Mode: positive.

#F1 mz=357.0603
81.0701 (48), 285.0393 (999, C15H9O6+ (C3H4O2 lost)), 303.0497 (334, C15H11O7+ (C3H2O lost)), 339.0498 (374, C18H11O7+ (H2O lost))
ID: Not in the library, but it fragments like Virensic acid (Cc1cc(O)c(C=O)c2c1C(=O)Oc1c(C)c(O)c(C(=O)O)c(C)c1O2) offset by -2.0157 = -H2. (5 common, 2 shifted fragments) Formula C18H12O8, [M+H]+. Treat the relationship as a lead only. tR 3.9 min.

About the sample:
Source given for the study: environmental samples
Acquired on: Q Exactive
Sample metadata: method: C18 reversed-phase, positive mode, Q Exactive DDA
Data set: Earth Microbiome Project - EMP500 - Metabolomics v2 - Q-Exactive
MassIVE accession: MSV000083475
